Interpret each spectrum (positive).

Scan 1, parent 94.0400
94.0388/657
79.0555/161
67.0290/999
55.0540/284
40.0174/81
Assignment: Ion C4H4N3+, likely [M+H]+ of C4H3N3; structure open. (p = 0.93). RT = 112.4 min.
Assigned peaks: 40.0174 C2H2N+ loss of C2H2N2; 67.0290 C3H3N2+ loss of HCN; 94.0388 precursor

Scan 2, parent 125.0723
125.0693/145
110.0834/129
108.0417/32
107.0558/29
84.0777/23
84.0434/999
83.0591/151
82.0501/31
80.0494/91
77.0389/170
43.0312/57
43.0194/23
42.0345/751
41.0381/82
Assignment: Composition C6H9N2O+; not identified further. (p = 0.91). RT = 112.7 min.
Assigned peaks: 41.0381 C3H5+ loss of C3H4N2O; 42.0345 C2H4N+ loss of C4H5NO; 80.0494 C5H6N+ loss of CH3NO; 84.0434 C4H6NO+ loss of C2H3N

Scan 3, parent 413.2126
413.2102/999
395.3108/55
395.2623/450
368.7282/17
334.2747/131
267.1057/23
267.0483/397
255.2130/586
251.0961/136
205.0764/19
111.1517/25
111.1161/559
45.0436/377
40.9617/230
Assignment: Unassigned. RT = 112.6 min

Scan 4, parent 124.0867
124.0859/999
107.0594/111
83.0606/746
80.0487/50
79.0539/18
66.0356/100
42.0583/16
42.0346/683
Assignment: Composition C6H10N3+; not identified further. (p = 1.00). RT = 112.7 min.
Assigned peaks: 42.0346 C2H4N+ loss of C4H6N2; 80.0487 C5H6N+ loss of CH4N2; 83.0606 C4H7N2+ loss of C2H3N; 107.0594 C6H7N2+ loss of NH3; 124.0859 precursor

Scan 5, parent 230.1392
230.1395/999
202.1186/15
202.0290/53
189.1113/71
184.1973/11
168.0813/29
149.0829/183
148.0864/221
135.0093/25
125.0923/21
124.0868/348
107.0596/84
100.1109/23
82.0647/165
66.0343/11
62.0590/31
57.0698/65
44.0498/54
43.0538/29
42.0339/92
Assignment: Composition C12H16N5+; not identified further. Likely class: Diazines. (p = 0.94). RT = 112.4 min.
Assigned peaks: 42.0339 C2H4N+ loss of C10H12N4; 43.0538 C3H7+ loss of C9H9N5; 44.0498 C2H6N+ loss of C10H10N4; 57.0698 C4H9+ loss of C8H7N5; 82.0647 C5H8N+ loss of C7H8N4; 107.0596 C6H7N2+ loss of C6H9N3; 124.0868 C6H10N3+ loss of C6H6N2; 148.0864 C8H10N3+ loss of C4H6N2; 149.0829 C7H9N4+ loss of C5H7N; 230.1395 precursor

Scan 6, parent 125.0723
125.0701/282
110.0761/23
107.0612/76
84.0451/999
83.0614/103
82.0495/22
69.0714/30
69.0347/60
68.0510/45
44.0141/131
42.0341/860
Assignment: Composition C6H9N2O+; not identified further. (p = 0.91). RT = 112.7 min.
Assigned peaks: 42.0341 C2H4N+ loss of C4H5NO; 84.0451 C4H6NO+ loss of C2H3N; 107.0612 C6H7N2+ loss of H2O; 125.0701 precursor

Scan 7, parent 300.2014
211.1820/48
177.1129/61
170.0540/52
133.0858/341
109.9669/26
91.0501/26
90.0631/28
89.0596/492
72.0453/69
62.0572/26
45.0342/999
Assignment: Hexaethylene glycol, OCCOCCOCCOCCOCCOCCO; C12H26O7, [M+NH4]+. No standard was run. (p = 0.90). RT = 112.5 min.
Assigned peaks: 45.0342 C2H5O+; 89.0596 C4H9O2+ (piece *CCOCCO); 133.0858 C6H13O3+ (piece *CCOCCOCCO)
Ranked candidates for C12H26O7 [M+NH4]+: Hexaethylene glycol, OCCOCCOCCOCCOCCOCCO (90%); none of these (10%)

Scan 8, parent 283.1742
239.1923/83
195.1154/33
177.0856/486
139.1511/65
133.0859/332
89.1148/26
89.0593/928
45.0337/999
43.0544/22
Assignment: [M+H]+ of C12H26O7: Hexaethylene glycol, OCCOCCOCCOCCOCCOCCO, or an isomer much like it. Likely class: Organooxygen compounds. (p = 0.95). RT = 112.4 min.
Assigned peaks: 45.0337 C2H5O+; 89.0593 C4H9O2+ loss of C8H18O5; 133.0859 C6H13O3+ loss of C6H14O4
Ranked candidates for C12H26O7 [M+H]+: Hexaethylene glycol, OCCOCCOCCOCCOCCOCCO (48%); none of these (52%)

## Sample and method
Organism: Homo sapiens
MS platform: 6545 Q-TOF LC/MS
Dose: 20 uL injection
Data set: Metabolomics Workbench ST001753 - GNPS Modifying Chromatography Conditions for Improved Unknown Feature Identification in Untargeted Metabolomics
